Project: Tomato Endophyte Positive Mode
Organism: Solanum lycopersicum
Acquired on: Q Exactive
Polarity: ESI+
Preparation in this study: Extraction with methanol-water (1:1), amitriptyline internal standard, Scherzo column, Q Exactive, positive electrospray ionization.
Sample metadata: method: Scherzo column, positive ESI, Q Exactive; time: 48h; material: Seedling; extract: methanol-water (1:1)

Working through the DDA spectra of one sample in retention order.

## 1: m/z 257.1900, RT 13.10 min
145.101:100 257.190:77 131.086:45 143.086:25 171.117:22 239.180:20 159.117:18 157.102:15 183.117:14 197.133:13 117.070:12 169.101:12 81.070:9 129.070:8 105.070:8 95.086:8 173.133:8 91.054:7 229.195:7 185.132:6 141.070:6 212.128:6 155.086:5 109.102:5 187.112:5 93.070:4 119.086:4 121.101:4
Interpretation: Composition C18H25O+; not identified further. (p = 1.00).
Peak assignments: 257.190 precursor; 239.180 C18H23+; 229.195 C17H25+; 197.133 C15H17+; 187.112 C13H15O+; 185.132 C14H17+; 183.117 C14H15+; 173.133 C13H17+; 171.117 C13H15+; 169.101 C13H13+; 159.117 C12H15+; 157.102 C12H13+; 155.086 C12H11+; 145.101 C11H13+; 143.086 C11H11+; 141.070 C11H9+; 131.086 C10H11+; 129.070 C10H9+; 121.101 C9H13+; 119.086 C9H11+; 117.070 C9H9+; 109.102 C8H13+; 105.070 C8H9+; 95.086 C7H11+; 93.070 C7H9+; 91.054 C7H7+; 81.070 C6H9+

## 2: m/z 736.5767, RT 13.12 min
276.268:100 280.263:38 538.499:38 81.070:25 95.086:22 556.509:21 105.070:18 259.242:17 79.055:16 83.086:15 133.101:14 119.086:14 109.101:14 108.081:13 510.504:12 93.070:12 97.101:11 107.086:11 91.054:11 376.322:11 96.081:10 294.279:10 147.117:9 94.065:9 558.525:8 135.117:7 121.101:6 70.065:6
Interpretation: C43H78NO8+; most likely C43H77NO8 as [M+H]+. No structure assigned. (p = 0.93).
Peak assignments: 558.525 C37H68NO2+; 556.509 C37H66NO2+; 538.499 C37H64NO+; 510.504 C36H64N+; 376.322 C24H42NO2+; 294.279 C19H36NO+; 280.263 C18H34NO+; 276.268 C19H34N+; 259.242 C19H31+; 147.117 C11H15+; 135.117 C10H15+; 133.101 C10H13+; 121.101 C9H13+; 119.086 C9H11+; 109.101 C8H13+; 108.081 C7H10N+; 107.086 C8H11+; 105.070 C8H9+; 97.101 C7H13+; 96.081 C6H10N+; 95.086 C7H11+; 94.065 C6H8N+; 93.070 C7H9+; 91.054 C7H7+; 83.086 C6H11+; 81.070 C6H9+; 79.055 C6H7+; 70.065 C4H8N+

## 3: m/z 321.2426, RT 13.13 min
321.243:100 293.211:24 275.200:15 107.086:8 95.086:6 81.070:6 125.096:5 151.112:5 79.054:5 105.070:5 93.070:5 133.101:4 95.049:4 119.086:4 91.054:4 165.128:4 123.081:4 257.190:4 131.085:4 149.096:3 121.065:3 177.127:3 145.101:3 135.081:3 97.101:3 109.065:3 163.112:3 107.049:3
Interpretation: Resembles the [M+H-2H2O]+ spectrum of FA 18:2;O3 (m/z 293.2111); the precursor differs by +C2H4. Ion formula C20H33O3+. The formula is firmer than the structure.
Peak assignments: 321.243 precursor; 293.211 C18H29O3+; 275.200 C18H27O2+; 257.190 C18H25O+; 177.127 C12H17O+; 165.128 C11H17O+; 163.112 C11H15O+; 151.112 C10H15O+; 149.096 C10H13O+; 145.101 C11H13+; 135.081 C9H11O+; 133.101 C10H13+; 131.085 C10H11+; 125.096 C8H13O+; 123.081 C8H11O+; 121.065 C8H9O+; 119.086 C9H11+; 109.065 C7H9O+; 107.086 C8H11+; 107.049 C7H7O+; 105.070 C8H9+; 97.101 C7H13+; 95.086 C7H11+; 95.049 C6H7O+; 93.070 C7H9+; 91.054 C7H7+; 81.070 C6H9+; 79.054 C6H7+

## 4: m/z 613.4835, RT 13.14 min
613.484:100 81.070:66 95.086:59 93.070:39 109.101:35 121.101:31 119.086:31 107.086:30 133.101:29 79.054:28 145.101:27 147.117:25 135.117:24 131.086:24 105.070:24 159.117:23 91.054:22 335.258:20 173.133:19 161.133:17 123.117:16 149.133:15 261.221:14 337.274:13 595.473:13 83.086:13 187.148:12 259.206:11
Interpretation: C39H65O5+; most likely C39H64O5 as [M+H]+. No structure assigned. (p = 0.96).
Peak assignments: 613.484 precursor; 595.473 C39H63O4+; 337.274 C21H37O3+; 335.258 C21H35O3+; 261.221 C18H29O+; 259.206 C18H27O+; 187.148 C14H19+; 173.133 C13H17+; 161.133 C12H17+; 159.117 C12H15+; 149.133 C11H17+; 147.117 C11H15+; 145.101 C11H13+; 135.117 C10H15+; 133.101 C10H13+; 131.086 C10H11+; 123.117 C9H15+; 121.101 C9H13+; 119.086 C9H11+; 109.101 C8H13+; 107.086 C8H11+; 105.070 C8H9+; 95.086 C7H11+; 93.070 C7H9+; 91.054 C7H7+; 83.086 C6H11+; 81.070 C6H9+; 79.054 C6H7+

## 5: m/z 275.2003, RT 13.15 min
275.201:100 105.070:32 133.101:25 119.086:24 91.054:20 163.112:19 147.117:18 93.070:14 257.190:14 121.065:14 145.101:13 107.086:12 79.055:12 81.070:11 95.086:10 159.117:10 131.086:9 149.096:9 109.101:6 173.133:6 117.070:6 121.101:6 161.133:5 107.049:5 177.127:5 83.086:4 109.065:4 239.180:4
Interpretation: Composition C18H27O2+; not identified further. (p = 1.00).
Peak assignments: 275.201 precursor; 257.190 C18H25O+; 239.180 C18H23+; 177.127 C12H17O+; 173.133 C13H17+; 163.112 C11H15O+; 161.133 C12H17+; 159.117 C12H15+; 149.096 C10H13O+; 147.117 C11H15+; 145.101 C11H13+; 133.101 C10H13+; 131.086 C10H11+; 121.101 C9H13+; 121.065 C8H9O+; 119.086 C9H11+; 117.070 C9H9+; 109.101 C8H13+; 109.065 C7H9O+; 107.086 C8H11+; 107.049 C7H7O+; 105.070 C8H9+; 95.086 C7H11+; 93.070 C7H9+; 91.054 C7H7+; 83.086 C6H11+; 81.070 C6H9+; 79.055 C6H7+

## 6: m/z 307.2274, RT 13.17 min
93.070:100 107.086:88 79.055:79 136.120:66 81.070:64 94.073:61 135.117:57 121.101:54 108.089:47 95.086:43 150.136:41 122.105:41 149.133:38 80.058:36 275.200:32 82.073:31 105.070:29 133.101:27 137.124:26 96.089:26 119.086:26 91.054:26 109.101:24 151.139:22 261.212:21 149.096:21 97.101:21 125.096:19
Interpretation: Composition C19H31O3+; not identified further. (p = 1.00).
Peak assignments: 275.200 C18H27O2+; 149.133 C11H17+; 149.096 C10H13O+; 135.117 C10H15+; 133.101 C10H13+; 125.096 C8H13O+; 121.101 C9H13+; 119.086 C9H11+; 109.101 C8H13+; 107.086 C8H11+; 105.070 C8H9+; 97.101 C7H13+; 95.086 C7H11+; 93.070 C7H9+; 91.054 C7H7+; 81.070 C6H9+; 79.055 C6H7+

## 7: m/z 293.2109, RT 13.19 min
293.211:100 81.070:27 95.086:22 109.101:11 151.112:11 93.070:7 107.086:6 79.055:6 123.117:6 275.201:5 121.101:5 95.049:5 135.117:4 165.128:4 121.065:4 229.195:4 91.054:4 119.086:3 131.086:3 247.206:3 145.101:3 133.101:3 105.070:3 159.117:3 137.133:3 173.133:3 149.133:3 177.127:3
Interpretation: Composition C18H29O3+; not identified further. Class: Fatty Acyls. Possibly formed in the source. (p = 1.00).
Peak assignments: 293.211 precursor; 275.201 C18H27O2+; 247.206 C17H27O+; 229.195 C17H25+; 177.127 C12H17O+; 173.133 C13H17+; 165.128 C11H17O+; 159.117 C12H15+; 151.112 C10H15O+; 149.133 C11H17+; 145.101 C11H13+; 137.133 C10H17+; 135.117 C10H15+; 133.101 C10H13+; 131.086 C10H11+; 123.117 C9H15+; 121.101 C9H13+; 121.065 C8H9O+; 119.086 C9H11+; 109.101 C8H13+; 107.086 C8H11+; 105.070 C8H9+; 95.086 C7H11+; 95.049 C6H7O+; 93.070 C7H9+; 91.054 C7H7+; 81.070 C6H9+; 79.055 C6H7+

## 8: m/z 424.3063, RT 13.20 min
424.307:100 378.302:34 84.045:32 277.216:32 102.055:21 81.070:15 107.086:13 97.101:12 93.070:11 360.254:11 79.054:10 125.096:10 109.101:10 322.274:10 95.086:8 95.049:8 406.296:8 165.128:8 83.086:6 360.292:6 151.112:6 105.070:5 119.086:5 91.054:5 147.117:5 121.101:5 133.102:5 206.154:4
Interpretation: Ion formula probably C24H42NO5+. (p = 0.83).
Peak assignments: 424.307 precursor; 406.296 C24H40NO4+; 378.302 C23H40NO3+; 360.254 C22H34NO3+; 322.274 C20H36NO2+; 277.216 C18H29O2+; 206.154 C13H20NO+; 165.128 C11H17O+; 151.112 C10H15O+; 147.117 C11H15+; 133.102 C10H13+; 125.096 C8H13O+; 121.101 C9H13+; 119.086 C9H11+; 109.101 C8H13+; 107.086 C8H11+; 105.070 C8H9+; 102.055 C4H8NO2+; 97.101 C7H13+; 95.086 C7H11+; 95.049 C6H7O+; 93.070 C7H9+; 91.054 C7H7+; 84.045 C4H6NO+; 83.086 C6H11+; 81.070 C6H9+; 79.054 C6H7+

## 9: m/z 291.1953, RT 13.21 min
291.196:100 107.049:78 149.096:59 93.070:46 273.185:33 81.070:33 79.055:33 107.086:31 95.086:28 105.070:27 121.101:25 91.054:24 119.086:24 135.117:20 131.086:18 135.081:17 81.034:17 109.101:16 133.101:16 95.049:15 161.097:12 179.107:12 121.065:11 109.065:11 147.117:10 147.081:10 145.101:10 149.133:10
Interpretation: Composition C18H27O3+; not identified further. (p = 1.00).
Peak assignments: 291.196 precursor; 273.185 C18H25O2+; 179.107 C11H15O2+; 161.097 C11H13O+; 149.133 C11H17+; 149.096 C10H13O+; 147.117 C11H15+; 147.081 C10H11O+; 145.101 C11H13+; 135.117 C10H15+; 135.081 C9H11O+; 133.101 C10H13+; 131.086 C10H11+; 121.101 C9H13+; 121.065 C8H9O+; 119.086 C9H11+; 109.101 C8H13+; 109.065 C7H9O+; 107.086 C8H11+; 107.049 C7H7O+; 105.070 C8H9+; 95.086 C7H11+; 95.049 C6H7O+; 93.070 C7H9+; 91.054 C7H7+; 81.070 C6H9+; 81.034 C5H5O+; 79.055 C6H7+

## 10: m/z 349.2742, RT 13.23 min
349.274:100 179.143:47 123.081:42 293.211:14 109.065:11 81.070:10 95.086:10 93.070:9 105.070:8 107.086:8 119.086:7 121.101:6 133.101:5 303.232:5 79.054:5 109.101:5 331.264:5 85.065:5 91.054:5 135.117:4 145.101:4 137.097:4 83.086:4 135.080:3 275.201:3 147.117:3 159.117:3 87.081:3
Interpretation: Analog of FA 18:4 ethyl ester; mass difference +44.0262, +C2H4O. So [M+H]+ of C22H36O3. The link is tentative.
Peak assignments: 349.274 precursor; 303.232 C20H31O2+; 179.143 C12H19O+; 159.117 C12H15+; 147.117 C11H15+; 145.101 C11H13+; 137.097 C9H13O+; 135.117 C10H15+; 135.080 C9H11O+; 133.101 C10H13+; 123.081 C8H11O+; 121.101 C9H13+; 119.086 C9H11+; 109.101 C8H13+; 107.086 C8H11+; 105.070 C8H9+; 95.086 C7H11+; 93.070 C7H9+; 91.054 C7H7+; 85.065 C5H9O+; 83.086 C6H11+; 81.070 C6H9+; 79.054 C6H7+

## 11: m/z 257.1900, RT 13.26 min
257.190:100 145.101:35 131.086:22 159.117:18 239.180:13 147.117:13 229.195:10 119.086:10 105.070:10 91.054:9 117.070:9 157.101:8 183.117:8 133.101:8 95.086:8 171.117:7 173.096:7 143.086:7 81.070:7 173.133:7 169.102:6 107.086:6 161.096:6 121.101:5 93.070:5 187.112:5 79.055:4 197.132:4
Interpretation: Composition C18H25O+; not identified further. (p = 1.00).
Peak assignments: 257.190 precursor; 239.180 C18H23+; 229.195 C17H25+; 197.132 C15H17+; 187.112 C13H15O+; 183.117 C14H15+; 173.133 C13H17+; 173.096 C12H13O+; 171.117 C13H15+; 169.102 C13H13+; 161.096 C11H13O+; 159.117 C12H15+; 157.101 C12H13+; 147.117 C11H15+; 145.101 C11H13+; 143.086 C11H11+; 133.101 C10H13+; 131.086 C10H11+; 121.101 C9H13+; 119.086 C9H11+; 117.070 C9H9+; 107.086 C8H11+; 105.070 C8H9+; 95.086 C7H11+; 93.070 C7H9+; 91.054 C7H7+; 81.070 C6H9+; 79.055 C6H7+

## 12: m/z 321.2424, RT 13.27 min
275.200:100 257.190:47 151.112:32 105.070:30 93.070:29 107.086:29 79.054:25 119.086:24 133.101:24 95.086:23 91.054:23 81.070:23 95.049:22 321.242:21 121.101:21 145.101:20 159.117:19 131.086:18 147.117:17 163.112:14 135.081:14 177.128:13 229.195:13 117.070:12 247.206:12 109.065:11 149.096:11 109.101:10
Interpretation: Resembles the [M+H-2H2O]+ spectrum of FA 18:2;O3 (m/z 293.2111); the precursor differs by +C2H4. That gives C20H33O3+. Likely change: C2H4 more (chain two carbons longer, or two methyls). The link is tentative.
Peak assignments: 321.242 precursor; 275.200 C18H27O2+; 257.190 C18H25O+; 247.206 C17H27O+; 229.195 C17H25+; 177.128 C12H17O+; 163.112 C11H15O+; 159.117 C12H15+; 151.112 C10H15O+; 149.096 C10H13O+; 147.117 C11H15+; 145.101 C11H13+; 135.081 C9H11O+; 133.101 C10H13+; 131.086 C10H11+; 121.101 C9H13+; 119.086 C9H11+; 117.070 C9H9+; 109.101 C8H13+; 109.065 C7H9O+; 107.086 C8H11+; 105.070 C8H9+; 95.086 C7H11+; 95.049 C6H7O+; 93.070 C7H9+; 91.054 C7H7+; 81.070 C6H9+; 79.054 C6H7+

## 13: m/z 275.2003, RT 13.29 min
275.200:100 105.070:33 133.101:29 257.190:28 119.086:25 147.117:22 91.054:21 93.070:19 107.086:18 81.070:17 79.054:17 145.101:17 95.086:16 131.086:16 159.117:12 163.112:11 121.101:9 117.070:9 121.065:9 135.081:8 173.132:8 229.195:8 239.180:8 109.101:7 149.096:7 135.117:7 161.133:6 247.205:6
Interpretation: Composition C18H27O2+; not identified further. Class: Fatty Acyls. (p = 1.00).
Peak assignments: 275.200 precursor; 257.190 C18H25O+; 247.205 C17H27O+; 239.180 C18H23+; 229.195 C17H25+; 173.132 C13H17+; 163.112 C11H15O+; 161.133 C12H17+; 159.117 C12H15+; 149.096 C10H13O+; 147.117 C11H15+; 145.101 C11H13+; 135.117 C10H15+; 135.081 C9H11O+; 133.101 C10H13+; 131.086 C10H11+; 121.101 C9H13+; 121.065 C8H9O+; 119.086 C9H11+; 117.070 C9H9+; 109.101 C8H13+; 107.086 C8H11+; 105.070 C8H9+; 95.086 C7H11+; 93.070 C7H9+; 91.054 C7H7+; 81.070 C6H9+; 79.054 C6H7+

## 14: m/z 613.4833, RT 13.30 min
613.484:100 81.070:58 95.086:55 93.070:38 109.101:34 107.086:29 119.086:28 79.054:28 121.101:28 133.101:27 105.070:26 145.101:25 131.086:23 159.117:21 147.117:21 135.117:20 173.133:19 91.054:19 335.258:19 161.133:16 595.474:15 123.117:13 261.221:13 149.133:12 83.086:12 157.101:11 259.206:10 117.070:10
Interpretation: C39H65O5+; most likely C39H64O5 as [M+H]+. No structure assigned. Class: Glycerolipids. (p = 0.95).
Peak assignments: 613.484 precursor; 595.474 C39H63O4+; 335.258 C21H35O3+; 261.221 C18H29O+; 259.206 C18H27O+; 173.133 C13H17+; 161.133 C12H17+; 159.117 C12H15+; 157.101 C12H13+; 149.133 C11H17+; 147.117 C11H15+; 145.101 C11H13+; 135.117 C10H15+; 133.101 C10H13+; 131.086 C10H11+; 123.117 C9H15+; 121.101 C9H13+; 119.086 C9H11+; 117.070 C9H9+; 109.101 C8H13+; 107.086 C8H11+; 105.070 C8H9+; 95.086 C7H11+; 93.070 C7H9+; 91.054 C7H7+; 83.086 C6H11+; 81.070 C6H9+; 79.054 C6H7+

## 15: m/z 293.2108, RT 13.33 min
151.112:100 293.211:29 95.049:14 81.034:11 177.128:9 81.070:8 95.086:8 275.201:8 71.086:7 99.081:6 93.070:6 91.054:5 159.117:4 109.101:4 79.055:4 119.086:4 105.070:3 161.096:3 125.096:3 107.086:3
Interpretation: Composition C18H29O3+; not identified further. Possibly formed in the source. (p = 1.00).
Peak assignments: 293.211 precursor; 275.201 C18H27O2+; 177.128 C12H17O+; 159.117 C12H15+; 151.112 C10H15O+; 109.101 C8H13+; 99.081 C6H11O+; 95.086 C7H11+; 95.049 C6H7O+; 93.070 C7H9+; 91.054 C7H7+; 81.070 C6H9+; 81.034 C5H5O+; 71.086 C5H11+

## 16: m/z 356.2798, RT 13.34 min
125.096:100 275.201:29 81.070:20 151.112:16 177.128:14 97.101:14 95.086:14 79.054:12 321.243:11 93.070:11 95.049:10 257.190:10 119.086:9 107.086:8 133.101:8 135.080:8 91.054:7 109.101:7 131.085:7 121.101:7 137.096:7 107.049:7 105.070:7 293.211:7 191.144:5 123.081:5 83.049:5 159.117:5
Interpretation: Composition C20H38NO4+; not identified further. Class: Fatty Acyls. (p = 0.98).
Peak assignments: 321.243 C20H33O3+; 293.211 C18H29O3+; 275.201 C18H27O2+; 257.190 C18H25O+; 191.144 C13H19O+; 177.128 C12H17O+; 159.117 C12H15+; 151.112 C10H15O+; 137.096 C9H13O+; 135.080 C9H11O+; 133.101 C10H13+; 131.085 C10H11+; 125.096 C8H13O+; 123.081 C8H11O+; 121.101 C9H13+; 119.086 C9H11+; 109.101 C8H13+; 107.086 C8H11+; 107.049 C7H7O+; 105.070 C8H9+; 97.101 C7H13+; 95.086 C7H11+; 95.049 C6H7O+; 93.070 C7H9+; 91.054 C7H7+; 83.049 C5H7O+; 81.070 C6H9+; 79.054 C6H7+

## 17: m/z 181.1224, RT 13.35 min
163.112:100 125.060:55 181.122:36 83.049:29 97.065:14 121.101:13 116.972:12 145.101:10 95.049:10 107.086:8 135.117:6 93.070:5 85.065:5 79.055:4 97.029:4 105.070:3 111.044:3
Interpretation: Composition C11H17O2+; not identified further. (p = 1.00).
Peak assignments: 181.122 precursor; 163.112 C11H15O+; 145.101 C11H13+; 135.117 C10H15+; 125.060 C7H9O2+; 121.101 C9H13+; 107.086 C8H11+; 97.065 C6H9O+; 95.049 C6H7O+; 93.070 C7H9+; 85.065 C5H9O+; 83.049 C5H7O+

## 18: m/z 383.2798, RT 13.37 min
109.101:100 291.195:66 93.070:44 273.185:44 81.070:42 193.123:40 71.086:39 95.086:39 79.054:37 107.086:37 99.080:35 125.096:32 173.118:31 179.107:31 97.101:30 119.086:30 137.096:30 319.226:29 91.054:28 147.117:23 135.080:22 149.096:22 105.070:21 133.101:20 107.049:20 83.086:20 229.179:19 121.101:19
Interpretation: Composition C22H39O5+; not identified further. (p = 0.99).
Peak assignments: 319.226 C20H31O3+; 229.179 C13H25O3+; 193.123 C12H17O2+; 179.107 C11H15O2+; 173.118 C9H17O3+; 149.096 C10H13O+; 147.117 C11H15+; 137.096 C9H13O+; 135.080 C9H11O+; 133.101 C10H13+; 125.096 C8H13O+; 121.101 C9H13+; 119.086 C9H11+; 109.101 C8H13+; 107.086 C8H11+; 107.049 C7H7O+; 105.070 C8H9+; 99.080 C6H11O+; 97.101 C7H13+; 95.086 C7H11+; 93.070 C7H9+; 91.054 C7H7+; 83.086 C6H11+; 81.070 C6H9+; 79.054 C6H7+; 71.086 C5H11+

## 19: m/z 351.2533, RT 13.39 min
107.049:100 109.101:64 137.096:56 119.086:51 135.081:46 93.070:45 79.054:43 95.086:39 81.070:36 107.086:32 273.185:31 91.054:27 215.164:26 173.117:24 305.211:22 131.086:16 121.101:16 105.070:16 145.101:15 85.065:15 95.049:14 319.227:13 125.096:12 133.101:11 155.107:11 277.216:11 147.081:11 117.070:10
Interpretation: C21H35O4+; most likely C21H34O4 as [M+H]+. No structure assigned. (p = 0.78).
Peak assignments: 319.227 C20H31O3+; 305.211 C19H29O3+; 277.216 C18H29O2+; 273.185 C18H25O2+; 215.164 C12H23O3+; 173.117 C9H17O3+; 155.107 C9H15O2+; 147.081 C10H11O+; 145.101 C11H13+; 137.096 C9H13O+; 135.081 C9H11O+; 133.101 C10H13+; 131.086 C10H11+; 125.096 C8H13O+; 121.101 C9H13+; 119.086 C9H11+; 117.070 C9H9+; 109.101 C8H13+; 107.086 C8H11+; 107.049 C7H7O+; 105.070 C8H9+; 95.086 C7H11+; 95.049 C6H7O+; 93.070 C7H9+; 91.054 C7H7+; 85.065 C5H9O+; 81.070 C6H9+; 79.054 C6H7+

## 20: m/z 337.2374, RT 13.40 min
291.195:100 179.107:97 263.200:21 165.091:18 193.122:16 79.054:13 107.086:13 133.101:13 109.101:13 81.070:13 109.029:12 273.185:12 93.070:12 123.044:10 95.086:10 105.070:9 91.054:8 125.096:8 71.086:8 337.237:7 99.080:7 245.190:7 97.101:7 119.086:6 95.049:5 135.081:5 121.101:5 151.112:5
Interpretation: Composition C20H33O4+; not identified further. (p = 1.00).
Peak assignments: 337.237 precursor; 291.195 C18H27O3+; 273.185 C18H25O2+; 263.200 C17H27O2+; 245.190 C17H25O+; 193.122 C12H17O2+; 179.107 C11H15O2+; 165.091 C10H13O2+; 151.112 C10H15O+; 135.081 C9H11O+; 133.101 C10H13+; 125.096 C8H13O+; 123.044 C7H7O2+; 121.101 C9H13+; 119.086 C9H11+; 109.101 C8H13+; 109.029 C6H5O2+; 107.086 C8H11+; 105.070 C8H9+; 99.080 C6H11O+; 97.101 C7H13+; 95.086 C7H11+; 95.049 C6H7O+; 93.070 C7H9+; 91.054 C7H7+; 81.070 C6H9+; 79.054 C6H7+; 71.086 C5H11+
